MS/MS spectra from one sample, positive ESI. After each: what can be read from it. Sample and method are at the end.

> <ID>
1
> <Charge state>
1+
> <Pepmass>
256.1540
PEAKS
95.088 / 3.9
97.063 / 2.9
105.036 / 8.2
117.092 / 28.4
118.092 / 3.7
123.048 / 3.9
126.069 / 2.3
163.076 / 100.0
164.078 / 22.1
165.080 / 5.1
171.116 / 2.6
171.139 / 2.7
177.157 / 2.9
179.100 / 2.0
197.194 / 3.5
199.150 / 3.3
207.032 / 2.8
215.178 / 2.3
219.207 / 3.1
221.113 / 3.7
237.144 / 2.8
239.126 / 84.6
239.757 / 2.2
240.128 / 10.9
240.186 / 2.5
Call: Ion formula C13H22NO4+; adduct and structure open. This ion alone may not settle the call. Confidence 0.98. Retention 4.1 min.
Fragment ions: 117.092: C6H13O2+; 163.076: C10H11O2+; 239.126: C13H19O4+

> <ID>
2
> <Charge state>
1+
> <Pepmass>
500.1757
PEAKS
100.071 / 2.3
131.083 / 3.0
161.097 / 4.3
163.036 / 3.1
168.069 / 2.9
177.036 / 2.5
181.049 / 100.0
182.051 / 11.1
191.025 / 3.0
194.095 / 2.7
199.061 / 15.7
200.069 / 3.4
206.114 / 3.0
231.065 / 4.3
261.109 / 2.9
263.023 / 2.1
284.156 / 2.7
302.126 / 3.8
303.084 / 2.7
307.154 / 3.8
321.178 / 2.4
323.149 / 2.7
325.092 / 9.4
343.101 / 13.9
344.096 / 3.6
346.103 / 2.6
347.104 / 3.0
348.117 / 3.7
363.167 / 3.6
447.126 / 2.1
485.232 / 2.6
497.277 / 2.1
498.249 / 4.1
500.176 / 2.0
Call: C22H30NO12+; most likely C22H26O12 as [M+NH4]+. No structure assigned. Likely class: Tannins. Confidence 0.93. Retention 2.8 min.
Structure candidates for C22H26O12 [M+NH4]+, most likely first: 0.23 4-Hydroxy-2-methoxyphenol 1-O-(6-O-syringoyl)glucoside, COc1cc(O)ccc1OC1OC(COC(=O)c2cc(OC)c(O)c(OC)c2)C(O)C(O)C1O; 0.12 COc1cc(OC2OC(COC(=O)c3cc(OC)c(O)c(OC)c3)C(O)C(O)C2O)ccc1O; 0.65 not listed
Fragment ions: 161.097: C11H13O+; 181.049: C9H9O4+; 231.065: C13H11O4+; 325.092: C15H17O8+; 343.101: C15H19O9+; 500.176: precursor

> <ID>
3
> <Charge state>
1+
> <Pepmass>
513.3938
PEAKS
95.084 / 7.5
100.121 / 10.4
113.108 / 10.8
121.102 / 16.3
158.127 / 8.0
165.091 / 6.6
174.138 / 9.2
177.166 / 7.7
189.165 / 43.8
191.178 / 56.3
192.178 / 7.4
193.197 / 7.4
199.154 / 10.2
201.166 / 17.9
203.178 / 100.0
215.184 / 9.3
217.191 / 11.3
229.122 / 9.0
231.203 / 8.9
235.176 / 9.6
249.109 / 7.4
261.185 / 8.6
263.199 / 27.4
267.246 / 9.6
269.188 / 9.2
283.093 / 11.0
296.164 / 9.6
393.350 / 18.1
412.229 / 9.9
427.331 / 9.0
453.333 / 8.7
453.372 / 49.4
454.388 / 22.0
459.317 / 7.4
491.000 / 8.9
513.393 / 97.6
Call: Ion formula C33H53O4+; adduct and structure open. Likely class: Prenol lipids. Confidence 0.99. Retention 9.0 min.
Fragment ions: 95.084: C7H11+; 165.091: C10H13O2+; 191.178: C14H23+; 203.178: C15H23+; 229.122: C15H17O2+; 261.185: C17H25O2+; 263.199: C17H27O2+; 269.188: C19H25O+; 393.350: C29H45+; 453.333: C30H45O3+; 453.372: C31H49O2+; 513.393: precursor

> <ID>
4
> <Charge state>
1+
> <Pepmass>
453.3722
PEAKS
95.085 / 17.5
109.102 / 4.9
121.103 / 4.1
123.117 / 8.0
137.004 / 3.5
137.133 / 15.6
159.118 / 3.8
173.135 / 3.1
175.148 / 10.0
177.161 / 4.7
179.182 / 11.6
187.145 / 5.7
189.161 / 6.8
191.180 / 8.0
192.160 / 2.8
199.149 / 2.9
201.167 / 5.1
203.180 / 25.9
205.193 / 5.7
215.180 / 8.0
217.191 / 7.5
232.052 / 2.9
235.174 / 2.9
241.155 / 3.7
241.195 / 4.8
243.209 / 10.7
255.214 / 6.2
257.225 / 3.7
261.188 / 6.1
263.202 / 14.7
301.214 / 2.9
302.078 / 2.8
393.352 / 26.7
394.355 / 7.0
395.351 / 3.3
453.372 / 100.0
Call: Ion formula C31H49O2+; adduct and structure open. Confidence 0.98. Retention 9.0 min.
Structure candidates for C31H50O3 [M+H-H2O]+, most likely first: 0.13 Betulinic acid methyl ester, C=C(C)C1CCC2(C(=O)OC)CCC3(C)C(CCC4C5(C)CCC(O)C(C)(C)C5CCC43C)C12; 0.03 Katonic acid methyl ester, COC(=O)C1(C)CCC2(C)CCC3(C)C(=CCC4C5(C)CCC(O)C(C)(C)C5CCC43C)C2C1; 0.84 not listed
Fragment ions: 95.085: C7H11+; 109.102: C8H13+; 123.117: C9H15+; 137.133: C10H17+; 159.118: C12H15+; 175.148: C13H19+; 191.180: C14H23+; 199.149: C15H19+; 203.180: C15H23+; 205.193: C15H25+; 215.180: C16H23+; 241.195: C18H25+; 243.209: C18H27+; 257.225: C19H29+; 301.214: C20H29O2+; 393.352: C29H45+; 453.372: precursor

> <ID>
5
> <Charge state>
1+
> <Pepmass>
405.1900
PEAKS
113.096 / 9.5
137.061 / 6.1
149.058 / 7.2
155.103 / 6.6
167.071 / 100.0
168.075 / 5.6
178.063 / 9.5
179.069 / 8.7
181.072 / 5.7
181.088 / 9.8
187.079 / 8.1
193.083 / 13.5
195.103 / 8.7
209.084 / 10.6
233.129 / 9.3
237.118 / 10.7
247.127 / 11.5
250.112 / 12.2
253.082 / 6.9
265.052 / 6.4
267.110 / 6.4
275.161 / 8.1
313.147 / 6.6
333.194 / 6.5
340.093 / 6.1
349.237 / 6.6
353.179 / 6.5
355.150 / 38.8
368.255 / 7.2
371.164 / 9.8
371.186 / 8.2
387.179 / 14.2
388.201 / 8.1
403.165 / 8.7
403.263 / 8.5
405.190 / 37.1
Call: Ion formula C22H29O7+; adduct and structure open. Confidence 0.93. Retention 3.0 min.
Fragment ions: 113.096: C7H13O+; 149.058: C9H9O2+; 167.071: C9H11O3+; 179.069: C10H11O3+; 181.072: C6H13O6+; 195.103: C11H15O3+; 387.179: C22H27O6+; 405.190: precursor

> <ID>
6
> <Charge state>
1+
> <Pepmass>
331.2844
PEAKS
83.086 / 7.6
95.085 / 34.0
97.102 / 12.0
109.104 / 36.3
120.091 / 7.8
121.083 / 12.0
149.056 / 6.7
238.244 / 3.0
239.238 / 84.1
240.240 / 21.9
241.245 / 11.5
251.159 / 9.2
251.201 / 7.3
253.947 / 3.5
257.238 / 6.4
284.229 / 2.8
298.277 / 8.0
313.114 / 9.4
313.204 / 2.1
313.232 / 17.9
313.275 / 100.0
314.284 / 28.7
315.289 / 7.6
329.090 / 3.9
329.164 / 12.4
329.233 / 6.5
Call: C19H39O4+; most likely C19H38O4 as [M+H]+. No structure assigned. Confidence 0.90. Retention 7.2 min.
Fragment ions: 83.086: C6H11+; 95.085: C7H11+; 97.102: C7H13+; 239.238: C16H31O+; 251.201: C16H27O2+; 313.275: C19H37O3+

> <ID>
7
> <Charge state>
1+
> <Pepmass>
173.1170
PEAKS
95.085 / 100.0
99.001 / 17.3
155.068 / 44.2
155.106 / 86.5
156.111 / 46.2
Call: C9H17O3+; most likely C9H16O3 as [M+H]+. No structure assigned. Confidence 0.96. Retention 3.8 min.
Structure candidates for C9H16O3 [M+H]+, most likely first: 0.34 Hexacyclonate, O=C(O)CC1(CO)CCCCC1; 0.66 not listed
Fragment ions: 95.085: C7H11+; 155.106: C9H15O2+

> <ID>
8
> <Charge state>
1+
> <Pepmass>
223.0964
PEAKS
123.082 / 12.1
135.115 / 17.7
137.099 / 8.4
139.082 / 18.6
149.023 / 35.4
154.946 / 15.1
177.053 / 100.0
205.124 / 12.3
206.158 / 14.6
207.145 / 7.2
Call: C12H15O4+; most likely C12H14O4 as [M+H]+. No structure assigned. Confidence 0.97. Retention 4.7 min.
Structure candidates for C12H14O4 [M+H]+, most likely first: 0.47 Diethyl phthalate, CCOC(=O)c1ccccc1C(=O)OCC; 0.53 not listed
Fragment ions: 149.023: C8H5O3+; 177.053: C10H9O3+

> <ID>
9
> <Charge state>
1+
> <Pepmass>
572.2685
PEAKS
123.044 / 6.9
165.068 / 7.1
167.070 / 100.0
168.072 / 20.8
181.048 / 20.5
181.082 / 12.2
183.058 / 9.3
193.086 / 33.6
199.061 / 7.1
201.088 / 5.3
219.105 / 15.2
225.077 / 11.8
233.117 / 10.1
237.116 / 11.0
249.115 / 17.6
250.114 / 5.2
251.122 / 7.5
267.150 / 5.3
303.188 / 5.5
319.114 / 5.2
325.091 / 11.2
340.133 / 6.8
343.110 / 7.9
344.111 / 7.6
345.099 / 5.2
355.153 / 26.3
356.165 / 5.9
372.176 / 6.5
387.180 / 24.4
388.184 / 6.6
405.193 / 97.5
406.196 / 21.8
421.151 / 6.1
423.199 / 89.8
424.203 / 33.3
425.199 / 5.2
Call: Ion formula C27H42NO12+; adduct and structure open. Likely class: Lignan glycosides. Confidence 1.00. Retention 3.0 min.
Fragment ions: 123.044: C7H7O2+; 167.070: C9H11O3+; 181.048: C9H9O4+; 193.086: C11H13O3+; 199.061: C9H11O5+; 225.077: C11H13O5+; 233.117: C14H17O3+; 325.091: C15H17O8+; 423.199: C22H31O8+; 425.199: C18H33O11+

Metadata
Acquired on: maXis
Run type: blank
Dataset: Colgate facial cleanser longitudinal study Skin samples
Tags: Facial cleanser, skin, temporal
